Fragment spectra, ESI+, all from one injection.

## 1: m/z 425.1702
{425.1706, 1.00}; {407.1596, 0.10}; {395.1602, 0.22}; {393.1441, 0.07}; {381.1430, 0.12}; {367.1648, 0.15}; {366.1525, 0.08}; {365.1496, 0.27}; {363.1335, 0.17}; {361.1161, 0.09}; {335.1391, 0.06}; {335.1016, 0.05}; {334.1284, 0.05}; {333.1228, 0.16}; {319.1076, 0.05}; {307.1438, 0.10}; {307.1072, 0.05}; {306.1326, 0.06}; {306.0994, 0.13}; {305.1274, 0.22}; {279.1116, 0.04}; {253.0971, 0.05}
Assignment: Ion C23H25N2O6+, likely [M+H]+ of C23H24N2O6; structure open. Estimated probability 0.91. Elutes at 1019 s.
Peaks: 253.0971 C15H13N2O2+; 279.1116 C17H15N2O2+; 305.1274 C19H17N2O2+; 306.0994 C18H14N2O3+•; 307.1072 C18H15N2O3+; 307.1438 C19H19N2O2+; 319.1076 C19H15N2O3+; 333.1228 C20H17N2O3+; 335.1016 C19H15N2O4+; 335.1391 C20H19N2O3+; 363.1335 C21H19N2O4+; 365.1496 C21H21N2O4+; 367.1648 C21H23N2O4+; 381.1430 C21H21N2O5+; 393.1441 C22H21N2O5+; 395.1602 C22H23N2O5+; 407.1596 C23H23N2O5+; 425.1706 precursor

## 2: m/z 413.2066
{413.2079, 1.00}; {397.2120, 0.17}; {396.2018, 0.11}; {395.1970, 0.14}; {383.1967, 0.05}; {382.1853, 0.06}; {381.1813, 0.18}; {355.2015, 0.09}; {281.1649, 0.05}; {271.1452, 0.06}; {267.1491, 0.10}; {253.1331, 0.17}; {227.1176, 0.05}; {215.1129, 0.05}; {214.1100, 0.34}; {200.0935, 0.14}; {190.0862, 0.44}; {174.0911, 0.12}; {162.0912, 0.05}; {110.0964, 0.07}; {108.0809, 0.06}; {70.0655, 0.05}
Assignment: Ion formula C23H29N2O5+; adduct and structure open. Class: Corynanthean-type alkaloids. Possibly formed in the source. Estimated probability 1.00. Elutes at 1022 s.
Peaks: 70.0655 C4H8N+; 108.0809 C7H10N+; 110.0964 C7H12N+; 162.0912 C10H12NO+; 174.0911 C11H12NO+; 190.0862 C11H12NO2+; 200.0935 C12H12N2O+•; 214.1100 C13H14N2O+•; 227.1176 C14H15N2O+; 253.1331 C16H17N2O+; 267.1491 C17H19N2O+; 271.1452 C16H19N2O2+; 281.1649 C18H21N2O+; 355.2015 C21H27N2O3+; 381.1813 C22H25N2O4+; 383.1967 C22H27N2O4+; 395.1970 C23H27N2O4+; 413.2079 precursor

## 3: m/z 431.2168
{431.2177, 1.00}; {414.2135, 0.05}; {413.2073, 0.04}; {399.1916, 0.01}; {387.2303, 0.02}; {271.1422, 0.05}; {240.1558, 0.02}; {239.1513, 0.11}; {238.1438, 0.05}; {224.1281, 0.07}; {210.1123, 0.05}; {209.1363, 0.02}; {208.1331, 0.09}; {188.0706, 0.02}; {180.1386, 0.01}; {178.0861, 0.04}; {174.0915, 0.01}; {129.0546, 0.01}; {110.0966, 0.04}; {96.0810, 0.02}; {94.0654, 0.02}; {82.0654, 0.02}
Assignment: Ion C23H31N2O6+, likely [M+H]+ of C23H30N2O6; structure open. Estimated probability 0.97. Elutes at 1024 s.
Peaks: 82.0654 C5H8N+; 94.0654 C6H8N+; 96.0810 C6H10N+; 110.0966 C7H12N+; 129.0546 C6H9O3+; 174.0915 C11H12NO+; 178.0861 C10H12NO2+; 180.1386 C11H18NO+; 188.0706 C11H10NO2+; 208.1331 C12H18NO2+; 210.1123 C11H16NO3+; 224.1281 C12H18NO3+; 238.1438 C13H20NO3+; 239.1513 C13H21NO3+•; 271.1422 C13H21NO5+•; 387.2303 C22H31N2O4+; 399.1916 C22H27N2O5+; 413.2073 C23H29N2O5+; 414.2135 C23H30N2O5+•; 431.2177 precursor

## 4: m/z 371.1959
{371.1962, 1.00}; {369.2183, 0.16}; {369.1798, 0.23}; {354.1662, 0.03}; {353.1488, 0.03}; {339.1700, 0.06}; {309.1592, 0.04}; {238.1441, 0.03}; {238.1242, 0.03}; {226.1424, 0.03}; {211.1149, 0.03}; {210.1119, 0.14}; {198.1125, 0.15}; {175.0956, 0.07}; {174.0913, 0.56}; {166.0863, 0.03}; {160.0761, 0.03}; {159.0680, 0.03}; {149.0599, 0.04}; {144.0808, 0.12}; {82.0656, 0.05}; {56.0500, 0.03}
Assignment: Ion C21H27N2O4+, likely [M+H]+ of C21H26N2O4; structure open. Estimated probability 0.94. Elutes at 1027 s.
Peaks: 56.0500 C3H6N+; 82.0656 C5H8N+; 144.0808 C10H10N+; 149.0599 C9H9O2+; 160.0761 C10H10NO+; 166.0863 C9H12NO2+; 174.0913 C11H12NO+; 198.1125 C10H16NO3+; 210.1119 C11H16NO3+; 238.1242 C16H16NO+; 238.1441 C13H20NO3+; 309.1592 C19H21N2O2+; 339.1700 C20H23N2O3+; 371.1962 precursor

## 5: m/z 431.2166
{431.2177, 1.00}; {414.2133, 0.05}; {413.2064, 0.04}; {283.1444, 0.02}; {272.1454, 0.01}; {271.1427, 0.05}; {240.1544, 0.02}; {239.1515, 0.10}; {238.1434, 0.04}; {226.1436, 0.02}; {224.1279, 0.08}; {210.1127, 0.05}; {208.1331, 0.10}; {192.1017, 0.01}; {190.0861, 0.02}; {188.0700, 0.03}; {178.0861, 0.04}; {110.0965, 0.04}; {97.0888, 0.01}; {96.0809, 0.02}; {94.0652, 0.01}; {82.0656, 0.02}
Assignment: Ion C23H31N2O6+, likely [M+H]+ of C23H30N2O6; structure open. Estimated probability 0.96. Elutes at 1028 s.
Peaks: 82.0656 C5H8N+; 94.0652 C6H8N+; 96.0809 C6H10N+; 110.0965 C7H12N+; 178.0861 C10H12NO2+; 188.0700 C11H10NO2+; 190.0861 C11H12NO2+; 192.1017 C11H14NO2+; 208.1331 C12H18NO2+; 210.1127 C11H16NO3+; 224.1279 C12H18NO3+; 226.1436 C12H20NO3+; 238.1434 C13H20NO3+; 239.1515 C13H21NO3+•; 271.1427 C16H19N2O2+; 283.1444 C17H19N2O2+; 413.2064 C23H29N2O5+; 414.2133 C23H30N2O5+•; 431.2177 precursor

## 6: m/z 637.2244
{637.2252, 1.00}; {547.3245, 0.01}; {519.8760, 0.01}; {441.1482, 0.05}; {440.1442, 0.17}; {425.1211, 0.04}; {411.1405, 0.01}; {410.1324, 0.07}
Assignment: Ion C32H38NaO12+, likely [M+Na]+ of C32H38O12; structure open. Class: Furanoid lignans. Estimated probability 0.98. Elutes at 1025 s.
Peaks: 410.1324 C21H23NaO7+•; 411.1405 C21H24NaO7+; 637.2252 precursor
Possible structures for C32H38O12 [M+Na]+ (probability): buddlenol C, COc1cc(C(O)C(CO)Oc2c(OC)cc(C3OCC4C(c5cc(OC)c(O)c(OC)c5)OCC34)cc2OC)ccc1O, p=0.43; COc1cc(C(O)C(OC)Oc2c(OC)cc(C3OCC4C(c5cc(OC)c(O)c(OC)c5)OCC34)cc2OC)ccc1O, p=0.11; COc1cc(C2OCC3C(c4cc(OC)c(OC(CO)C(O)c5cccc(O)c5OC)c(OC)c4)OCC23)cc(OC)c1O, p=0.07; COc1ccc(C(O)C(CO)Oc2c(OC)cc(C3OCC4C(c5cc(OC)c(O)c(OC)c5)OCC34)cc2OC)cc1O, p=0.07; COc1cc(C(O)C(CO)Oc2c(OC)cc(C3OC(c4cc(OC)c(O)c(OC)c4)C4COCC34)cc2OC)ccc1O, p=0.03; not listed, p=0.29

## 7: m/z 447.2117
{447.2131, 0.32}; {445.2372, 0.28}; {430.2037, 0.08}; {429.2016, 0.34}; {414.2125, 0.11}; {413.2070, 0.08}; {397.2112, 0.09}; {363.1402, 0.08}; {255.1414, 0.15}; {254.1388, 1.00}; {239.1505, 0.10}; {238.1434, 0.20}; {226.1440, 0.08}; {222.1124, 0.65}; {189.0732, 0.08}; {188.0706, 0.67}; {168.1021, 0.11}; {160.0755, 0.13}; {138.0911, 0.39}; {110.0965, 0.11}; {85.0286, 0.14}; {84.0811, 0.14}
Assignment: Ion C23H31N2O7+, likely [M+H]+ of C23H30N2O7; structure open. Estimated probability 0.97. Elutes at 1032 s.
Peaks: 84.0811 C5H10N+; 85.0286 C4H5O2+; 110.0965 C7H12N+; 138.0911 C8H12NO+; 160.0755 C10H10NO+; 168.1021 C9H14NO2+; 188.0706 C11H10NO2+; 222.1124 C12H16NO3+; 226.1440 C12H20NO3+; 238.1434 C13H20NO3+; 254.1388 C13H20NO4+; 429.2016 C23H29N2O6+; 447.2131 precursor

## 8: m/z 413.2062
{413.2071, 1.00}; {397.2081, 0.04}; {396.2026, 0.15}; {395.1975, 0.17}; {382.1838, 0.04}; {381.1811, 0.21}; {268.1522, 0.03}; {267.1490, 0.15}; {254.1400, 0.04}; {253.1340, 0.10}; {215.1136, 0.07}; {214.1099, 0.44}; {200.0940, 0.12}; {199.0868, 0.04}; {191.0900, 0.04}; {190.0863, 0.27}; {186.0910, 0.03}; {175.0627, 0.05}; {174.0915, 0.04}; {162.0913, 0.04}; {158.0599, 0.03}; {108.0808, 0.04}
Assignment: Ion C23H29N2O5+, likely [M+H]+ of C23H28N2O5; structure open. Class: Corynanthean-type alkaloids. Estimated probability 0.98. Elutes at 1030 s.
Peaks: 108.0808 C7H10N+; 158.0599 C10H8NO+; 162.0913 C10H12NO+; 174.0915 C11H12NO+; 175.0627 C10H9NO2+•; 186.0910 C12H12NO+; 190.0863 C11H12NO2+; 199.0868 C12H11N2O+; 200.0940 C12H12N2O+•; 214.1099 C13H14N2O+•; 253.1340 C16H17N2O+; 267.1490 C17H19N2O+; 381.1811 C22H25N2O4+; 395.1975 C23H27N2O4+; 396.2026 C23H28N2O4+•; 413.2071 precursor

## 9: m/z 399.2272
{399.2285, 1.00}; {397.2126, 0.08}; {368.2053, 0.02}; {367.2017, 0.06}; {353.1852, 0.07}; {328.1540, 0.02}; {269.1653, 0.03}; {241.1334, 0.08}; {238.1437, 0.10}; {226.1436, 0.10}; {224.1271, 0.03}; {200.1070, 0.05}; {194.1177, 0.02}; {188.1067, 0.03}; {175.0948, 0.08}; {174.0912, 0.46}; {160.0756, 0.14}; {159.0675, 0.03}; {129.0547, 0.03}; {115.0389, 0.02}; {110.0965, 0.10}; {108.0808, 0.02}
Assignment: Tentative: Mitragynine (C23H30N2O4, [M+H]+), CCC1CN2CCc3c([nH]c4cccc(OC)c34)C2CC1C(=COC)C(=O)OC, or a close isomer. Elutes at 1031 s.
Peaks: 110.0965 C7H12N+; 129.0547 C6H9O3+; 160.0756 C10H10NO+; 174.0912 C11H12NO+; 194.1177 C11H16NO2+; 200.1070 C13H14NO+; 226.1436 C12H20NO3+; 238.1437 C13H20NO3+; 328.1540 C19H22NO4+; 367.2017 C22H27N2O3+; 399.2285 precursor

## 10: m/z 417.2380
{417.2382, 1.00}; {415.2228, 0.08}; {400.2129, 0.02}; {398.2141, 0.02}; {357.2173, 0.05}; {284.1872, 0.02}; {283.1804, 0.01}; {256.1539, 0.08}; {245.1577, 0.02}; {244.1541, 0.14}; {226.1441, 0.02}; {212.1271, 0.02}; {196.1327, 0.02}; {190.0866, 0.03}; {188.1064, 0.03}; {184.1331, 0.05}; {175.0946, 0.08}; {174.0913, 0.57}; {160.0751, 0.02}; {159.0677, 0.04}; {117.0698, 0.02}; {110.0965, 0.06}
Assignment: Ion C23H33N2O5+, likely [M+H]+ of C23H32N2O5; structure open. Estimated probability 0.98. Elutes at 1020 s.
Peaks: 110.0965 C7H12N+; 174.0913 C11H12NO+; 184.1331 C10H18NO2+; 188.1064 C12H14NO+; 190.0866 C11H12NO2+; 244.1541 C12H22NO4+; 256.1539 C13H22NO4+; 357.2173 C21H29N2O3+; 417.2382 precursor

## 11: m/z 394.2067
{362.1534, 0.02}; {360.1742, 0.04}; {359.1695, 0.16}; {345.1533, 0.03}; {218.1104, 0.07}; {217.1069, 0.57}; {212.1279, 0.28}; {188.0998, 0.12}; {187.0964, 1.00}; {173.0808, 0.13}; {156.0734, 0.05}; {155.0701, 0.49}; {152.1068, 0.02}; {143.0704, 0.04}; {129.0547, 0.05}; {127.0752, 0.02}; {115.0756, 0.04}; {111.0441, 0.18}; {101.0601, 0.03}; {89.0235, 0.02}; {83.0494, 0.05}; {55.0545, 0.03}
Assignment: Ion formula C17H32NO9+; adduct and structure open. Class: Carboxylic acids and derivatives. Estimated probability 1.00. Elutes at 1027 s.
Peaks: 83.0494 C5H7O+; 111.0441 C6H7O2+; 115.0756 C6H11O2+; 129.0547 C6H9O3+; 155.0701 C8H11O3+; 173.0808 C8H13O4+; 187.0964 C9H15O4+; 212.1279 C11H18NO3+; 217.1069 C10H17O5+; 359.1695 C17H27O8+

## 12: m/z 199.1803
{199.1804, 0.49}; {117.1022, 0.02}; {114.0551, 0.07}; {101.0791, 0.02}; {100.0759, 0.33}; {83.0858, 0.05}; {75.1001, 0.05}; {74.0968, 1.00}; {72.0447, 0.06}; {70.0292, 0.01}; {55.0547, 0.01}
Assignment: Ion C11H23N2O+, likely [M+H]+ of C11H22N2O; structure open. Class: Organic carbonic acids and derivatives. Estimated probability 0.95. Elutes at 1023 s.
Peaks: 72.0447 C3H6NO+; 74.0968 C4H12N+; 83.0858 C6H11+; 100.0759 C5H10NO+; 199.1804 precursor
Possible structures for C11H22N2O [M+H]+ (probability): 3-cyclohexyl-1,1-diethylurea, CCN(CC)C(=O)NC1CCCCC1, p=0.20; not listed, p=0.80

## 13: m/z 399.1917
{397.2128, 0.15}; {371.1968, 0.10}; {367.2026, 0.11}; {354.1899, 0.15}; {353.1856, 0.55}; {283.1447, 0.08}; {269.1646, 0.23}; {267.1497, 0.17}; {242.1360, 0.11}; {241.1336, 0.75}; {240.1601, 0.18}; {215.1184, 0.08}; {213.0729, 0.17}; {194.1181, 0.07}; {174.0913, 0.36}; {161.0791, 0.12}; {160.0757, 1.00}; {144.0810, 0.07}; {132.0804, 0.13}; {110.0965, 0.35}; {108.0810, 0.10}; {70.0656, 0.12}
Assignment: Ion C22H27N2O5+, likely [M+H]+ of C22H26N2O5; structure open. Estimated probability 0.99. Elutes at 1030 s.
Peaks: 70.0656 C4H8N+; 108.0810 C7H10N+; 110.0965 C7H12N+; 132.0804 C9H10N+; 144.0810 C10H10N+; 160.0757 C10H10NO+; 174.0913 C11H12NO+; 194.1181 C11H16NO2+; 215.1184 C13H15N2O+; 240.1601 C13H22NO3+; 241.1336 C15H17N2O+; 267.1497 C17H19N2O+; 269.1646 C17H21N2O+; 283.1447 C17H19N2O2+; 353.1856 C21H25N2O3+; 371.1968 C21H27N2O4+

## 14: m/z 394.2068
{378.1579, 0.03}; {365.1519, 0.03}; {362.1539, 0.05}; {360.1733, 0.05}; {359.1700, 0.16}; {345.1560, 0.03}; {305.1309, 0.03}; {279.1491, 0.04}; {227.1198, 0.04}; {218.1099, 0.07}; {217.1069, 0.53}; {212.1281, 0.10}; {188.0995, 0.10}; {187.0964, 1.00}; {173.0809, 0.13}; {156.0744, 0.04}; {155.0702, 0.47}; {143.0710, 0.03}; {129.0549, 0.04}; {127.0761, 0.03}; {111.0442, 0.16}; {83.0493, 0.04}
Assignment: Ion C17H32NO9+, likely [M+NH4]+ of C17H28O9; structure open. Class: Carboxylic acids and derivatives. Estimated probability 0.97. Elutes at 1031 s.
Peaks: 83.0493 C5H7O+; 111.0442 C6H7O2+; 129.0549 C6H9O3+; 155.0702 C8H11O3+; 173.0809 C8H13O4+; 187.0964 C9H15O4+; 212.1281 C11H18NO3+; 217.1069 C10H17O5+; 359.1700 C17H27O8+
Possible structures for C17H28O9 [M+NH4]+ (probability): COC(=O)CCCCC(=O)OCCOCCOC(=O)CCCCC(=O)O (in silico), p=0.14; not listed, p=0.86

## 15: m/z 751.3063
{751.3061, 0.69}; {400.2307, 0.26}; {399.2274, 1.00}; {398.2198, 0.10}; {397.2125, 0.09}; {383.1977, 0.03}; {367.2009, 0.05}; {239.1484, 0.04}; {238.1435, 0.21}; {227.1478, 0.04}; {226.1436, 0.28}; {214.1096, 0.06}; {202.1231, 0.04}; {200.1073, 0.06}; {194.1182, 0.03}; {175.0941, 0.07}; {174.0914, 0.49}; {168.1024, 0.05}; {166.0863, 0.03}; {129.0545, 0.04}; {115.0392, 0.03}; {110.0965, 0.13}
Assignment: No annotation. Elutes at 1021 s.

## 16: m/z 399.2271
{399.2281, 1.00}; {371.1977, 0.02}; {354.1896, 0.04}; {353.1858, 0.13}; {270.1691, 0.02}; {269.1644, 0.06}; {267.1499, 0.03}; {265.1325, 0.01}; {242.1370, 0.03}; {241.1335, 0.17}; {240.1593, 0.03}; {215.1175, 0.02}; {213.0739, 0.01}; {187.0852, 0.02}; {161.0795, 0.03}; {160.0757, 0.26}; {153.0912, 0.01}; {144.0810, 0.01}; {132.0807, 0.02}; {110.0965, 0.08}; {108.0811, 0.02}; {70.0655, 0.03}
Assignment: Ion C23H31N2O4+, likely [M+H]+ of C23H30N2O4; structure open. Class: Indolizidines. Estimated probability 1.00. Elutes at 1028 s.
Peaks: 70.0655 C4H8N+; 108.0811 C7H10N+; 110.0965 C7H12N+; 132.0807 C9H10N+; 144.0810 C10H10N+; 153.0912 C9H13O2+; 160.0757 C10H10NO+; 215.1175 C13H15N2O+; 240.1593 C13H22NO3+; 241.1335 C15H17N2O+; 265.1325 C17H17N2O+; 267.1499 C17H19N2O+; 269.1644 C17H21N2O+; 353.1858 C21H25N2O3+; 371.1977 C21H27N2O4+; 399.2281 precursor

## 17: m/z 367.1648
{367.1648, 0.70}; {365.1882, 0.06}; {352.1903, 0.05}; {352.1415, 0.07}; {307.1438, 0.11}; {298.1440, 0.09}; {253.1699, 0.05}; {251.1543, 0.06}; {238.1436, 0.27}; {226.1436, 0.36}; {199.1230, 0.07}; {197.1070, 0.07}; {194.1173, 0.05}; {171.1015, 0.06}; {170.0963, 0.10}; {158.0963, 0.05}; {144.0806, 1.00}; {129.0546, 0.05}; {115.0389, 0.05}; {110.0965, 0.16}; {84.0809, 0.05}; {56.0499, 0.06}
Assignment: Ion C21H23N2O4+, likely [M+H]+ of C21H22N2O4; structure open. Estimated probability 0.93. Elutes at 1019 s.
Peaks: 56.0499 C3H6N+; 84.0809 C5H10N+; 110.0965 C7H12N+; 115.0389 C5H7O3+; 129.0546 C6H9O3+; 144.0806 C10H10N+; 158.0963 C11H12N+; 170.0963 C12H12N+; 171.1015 C9H15O3+; 194.1173 C11H16NO2+; 197.1070 C13H13N2+; 199.1230 C13H15N2+; 251.1543 C17H19N2+; 253.1699 C17H21N2+; 298.1440 C18H20NO3+; 307.1438 C19H19N2O2+; 367.1648 precursor

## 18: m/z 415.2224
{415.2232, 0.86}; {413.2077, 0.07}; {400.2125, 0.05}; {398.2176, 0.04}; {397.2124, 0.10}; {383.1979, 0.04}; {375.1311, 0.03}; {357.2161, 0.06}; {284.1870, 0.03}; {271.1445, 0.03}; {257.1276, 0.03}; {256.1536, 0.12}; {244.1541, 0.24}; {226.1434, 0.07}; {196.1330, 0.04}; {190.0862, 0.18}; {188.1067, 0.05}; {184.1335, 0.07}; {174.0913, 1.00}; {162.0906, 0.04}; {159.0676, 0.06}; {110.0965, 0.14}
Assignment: Ion C23H31N2O5+, likely [M+H]+ of C23H30N2O5; structure open. Estimated probability 0.96. Elutes at 1021 s.
Peaks: 110.0965 C7H12N+; 174.0913 C11H12NO+; 184.1335 C10H18NO2+; 188.1067 C12H14NO+; 190.0862 C11H12NO2+; 226.1434 C12H20NO3+; 244.1541 C12H22NO4+; 256.1536 C13H22NO4+; 357.2161 C21H29N2O3+; 397.2124 C23H29N2O4+; 415.2232 precursor

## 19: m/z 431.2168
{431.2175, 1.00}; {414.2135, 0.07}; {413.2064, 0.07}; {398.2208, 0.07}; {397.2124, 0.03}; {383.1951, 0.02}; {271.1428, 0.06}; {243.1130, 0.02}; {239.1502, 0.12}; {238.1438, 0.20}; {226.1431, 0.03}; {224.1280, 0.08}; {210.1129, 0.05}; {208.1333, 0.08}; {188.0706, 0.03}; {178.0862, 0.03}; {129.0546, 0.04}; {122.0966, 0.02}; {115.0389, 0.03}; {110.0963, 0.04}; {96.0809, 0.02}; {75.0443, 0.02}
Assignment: Ion C23H31N2O6+, likely [M+H]+ of C23H30N2O6; structure open. Estimated probability 0.95. Elutes at 1032 s.
Peaks: 75.0443 C3H7O2+; 96.0809 C6H10N+; 110.0963 C7H12N+; 115.0389 C5H7O3+; 122.0966 C8H12N+; 129.0546 C6H9O3+; 178.0862 C10H12NO2+; 188.0706 C11H10NO2+; 208.1333 C12H18NO2+; 210.1129 C11H16NO3+; 224.1280 C12H18NO3+; 226.1431 C12H20NO3+; 238.1438 C13H20NO3+; 239.1502 C10H23O6+; 243.1130 C14H15N2O2+; 271.1428 C16H19N2O2+; 383.1951 C22H27N2O4+; 413.2064 C23H29N2O5+; 414.2135 C23H30N2O5+•; 431.2175 precursor

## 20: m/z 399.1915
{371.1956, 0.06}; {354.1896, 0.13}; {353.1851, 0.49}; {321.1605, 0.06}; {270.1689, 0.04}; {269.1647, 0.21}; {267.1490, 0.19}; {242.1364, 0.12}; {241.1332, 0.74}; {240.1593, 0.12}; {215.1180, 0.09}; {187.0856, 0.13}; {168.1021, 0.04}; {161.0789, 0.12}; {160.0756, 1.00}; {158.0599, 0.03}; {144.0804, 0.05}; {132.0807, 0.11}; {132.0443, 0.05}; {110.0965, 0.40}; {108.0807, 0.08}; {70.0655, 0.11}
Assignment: Ion formula C22H27N2O5+; adduct and structure open. Possibly formed in the source. Estimated probability 1.00. Elutes at 1026 s.
Peaks: 70.0655 C4H8N+; 108.0807 C7H10N+; 110.0965 C7H12N+; 132.0443 C8H6NO+; 132.0807 C9H10N+; 144.0804 C10H10N+; 160.0756 C10H10NO+; 187.0856 C11H11N2O+; 215.1180 C13H15N2O+; 240.1593 C13H22NO3+; 241.1332 C15H17N2O+; 267.1490 C17H19N2O+; 269.1647 C17H21N2O+; 321.1605 C20H21N2O2+; 353.1851 C21H25N2O3+; 371.1956 C21H27N2O4+

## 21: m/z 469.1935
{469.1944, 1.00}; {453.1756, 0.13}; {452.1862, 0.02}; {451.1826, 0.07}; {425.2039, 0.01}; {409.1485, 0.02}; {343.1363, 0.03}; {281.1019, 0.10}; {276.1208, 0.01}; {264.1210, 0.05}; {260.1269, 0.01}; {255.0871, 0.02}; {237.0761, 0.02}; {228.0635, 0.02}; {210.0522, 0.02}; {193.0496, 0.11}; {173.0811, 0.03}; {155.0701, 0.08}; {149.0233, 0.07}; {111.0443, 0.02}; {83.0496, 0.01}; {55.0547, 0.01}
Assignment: Ion C23H30N2NaO7+, likely [M+Na]+ of C23H30N2O7; structure open. This ion alone may not settle the call. Estimated probability 0.92. Elutes at 1028 s.
Peaks: 55.0547 C4H7+; 83.0496 C5H7O+; 111.0443 C6H7O2+; 149.0233 C8H5O3+; 155.0701 C8H11O3+; 173.0811 C8H13O4+; 193.0496 C10H9O4+; 210.0522 C11H9NNaO2+; 228.0635 C11H11NNaO3+; 237.0761 C12H13O5+; 255.0871 C12H15O6+; 264.1210 C12H19NNaO4+; 276.1208 C13H19NNaO4+; 281.1019 C14H17O6+; 409.1485 C21H24NNaO6+•; 425.2039 C22H30N2NaO5+; 451.1826 C23H28N2NaO6+; 453.1756 C23H28NNaO7+•; 469.1944 precursor

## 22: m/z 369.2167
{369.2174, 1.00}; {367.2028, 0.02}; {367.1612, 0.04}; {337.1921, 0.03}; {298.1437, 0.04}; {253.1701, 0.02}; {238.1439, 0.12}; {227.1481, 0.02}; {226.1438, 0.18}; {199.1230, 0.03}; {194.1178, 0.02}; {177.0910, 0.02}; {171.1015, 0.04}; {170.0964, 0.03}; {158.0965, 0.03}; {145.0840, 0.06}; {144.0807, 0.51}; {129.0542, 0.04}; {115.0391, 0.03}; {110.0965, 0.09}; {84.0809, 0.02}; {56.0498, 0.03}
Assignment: Level 2: Hirsutine | C22H28N2O3 | [M+H]+ | CCC1CN2CCc3c([nH]c4ccccc34)C2CC1C(=COC)C(=O)OC. Elutes at 1020 s.
Peaks: 56.0498 C3H6N+; 84.0809 C5H10N+ tetrahydropyridinium (piperidine type); 110.0965 C7H12N+; 115.0391 C5H7O3+ from *C(=COC)C(=O)OC; 129.0542 C6H9O3+; 144.0807 C10H10N+; 158.0965 C11H12N+; 170.0964 C12H12N+; 171.1015 C9H15O3+; 177.0910 C11H13O2+; 194.1178 C11H16NO2+; 199.1230 C13H15N2+; 226.1438 C12H20NO3+; 238.1439 C13H20NO3+; 253.1701 C17H21N2+ from *C1CC2c3[nH]c4ccccc4c3CCN2CC1CC; 298.1437 C18H20NO3+; 337.1921 C21H25N2O2+; 369.2174 precursor

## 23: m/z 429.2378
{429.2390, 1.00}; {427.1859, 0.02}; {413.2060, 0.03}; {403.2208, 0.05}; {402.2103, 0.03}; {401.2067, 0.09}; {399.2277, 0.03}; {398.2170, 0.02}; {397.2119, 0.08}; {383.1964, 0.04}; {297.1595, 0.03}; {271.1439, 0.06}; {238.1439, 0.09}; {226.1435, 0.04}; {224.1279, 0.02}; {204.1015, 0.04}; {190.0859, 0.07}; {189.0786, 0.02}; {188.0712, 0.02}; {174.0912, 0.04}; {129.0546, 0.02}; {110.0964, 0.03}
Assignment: Ion C24H33N2O5+, likely [M+H]+ of C24H32N2O5; structure open. Class: Corynanthean-type alkaloids. Estimated probability 0.92. Elutes at 1020 s.
Peaks: 110.0964 C7H12N+; 129.0546 C6H9O3+; 174.0912 C11H12NO+; 188.0712 C11H10NO2+; 189.0786 C11H11NO2+•; 190.0859 C11H12NO2+; 204.1015 C12H14NO2+; 224.1279 C12H18NO3+; 226.1435 C12H20NO3+; 238.1439 C13H20NO3+; 271.1439 C16H19N2O2+; 297.1595 C18H21N2O2+; 383.1964 C22H27N2O4+; 397.2119 C23H29N2O4+; 399.2277 C23H31N2O4+; 401.2067 C22H29N2O5+; 403.2208 C22H31N2O5+; 413.2060 C23H29N2O5+; 429.2390 precursor

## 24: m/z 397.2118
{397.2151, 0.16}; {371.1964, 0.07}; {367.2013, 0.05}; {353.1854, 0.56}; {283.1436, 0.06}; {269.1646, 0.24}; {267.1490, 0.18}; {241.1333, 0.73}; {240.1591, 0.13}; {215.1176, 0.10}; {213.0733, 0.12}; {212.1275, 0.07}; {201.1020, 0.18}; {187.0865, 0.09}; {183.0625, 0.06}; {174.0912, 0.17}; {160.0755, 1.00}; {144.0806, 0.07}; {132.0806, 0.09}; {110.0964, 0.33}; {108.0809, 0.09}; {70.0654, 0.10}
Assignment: Ion formula C23H29N2O4+; adduct and structure open. Possibly formed in the source. Estimated probability 0.96. Elutes at 1030 s.
Peaks: 70.0654 C4H8N+; 108.0809 C7H10N+; 110.0964 C7H12N+; 132.0806 C9H10N+; 144.0806 C10H10N+; 160.0755 C10H10NO+; 174.0912 C11H12NO+; 187.0865 C11H11N2O+; 201.1020 C12H13N2O+; 212.1275 C11H18NO3+; 215.1176 C13H15N2O+; 240.1591 C13H22NO3+; 241.1333 C15H17N2O+; 267.1490 C17H19N2O+; 269.1646 C17H21N2O+; 283.1436 C17H19N2O2+; 353.1854 C21H25N2O3+; 367.2013 C22H27N2O3+; 371.1964 C21H27N2O4+; 397.2151 precursor

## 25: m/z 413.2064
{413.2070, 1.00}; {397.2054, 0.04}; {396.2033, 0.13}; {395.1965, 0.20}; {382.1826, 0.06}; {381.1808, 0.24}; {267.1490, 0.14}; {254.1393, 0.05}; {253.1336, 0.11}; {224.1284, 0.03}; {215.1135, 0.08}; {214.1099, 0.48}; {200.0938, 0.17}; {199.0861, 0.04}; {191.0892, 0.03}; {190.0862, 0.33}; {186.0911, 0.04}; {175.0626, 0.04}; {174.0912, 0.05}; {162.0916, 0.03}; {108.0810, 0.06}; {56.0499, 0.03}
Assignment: Ion C23H29N2O5+, likely [M+H]+ of C23H28N2O5; structure open. Class: Corynanthean-type alkaloids. Estimated probability 0.99. Elutes at 1026 s.
Peaks: 56.0499 C3H6N+; 108.0810 C7H10N+; 162.0916 C10H12NO+; 174.0912 C11H12NO+; 186.0911 C12H12NO+; 190.0862 C11H12NO2+; 199.0861 C12H11N2O+; 200.0938 C12H12N2O+•; 214.1099 C13H14N2O+•; 224.1284 C12H18NO3+; 253.1336 C16H17N2O+; 267.1490 C17H19N2O+; 381.1808 C22H25N2O4+; 395.1965 C23H27N2O4+; 396.2033 C23H28N2O4+•; 413.2070 precursor

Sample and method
Source: Mitragyna speciosa
MS platform: Q Exactive Plus
Strain: red vein
Material: leaf
Method: positive mode, Q Exactive Plus
Data set: Mitragyna speciosa alkaloid fraction from MeOH crude extract
Keywords: Natural Product
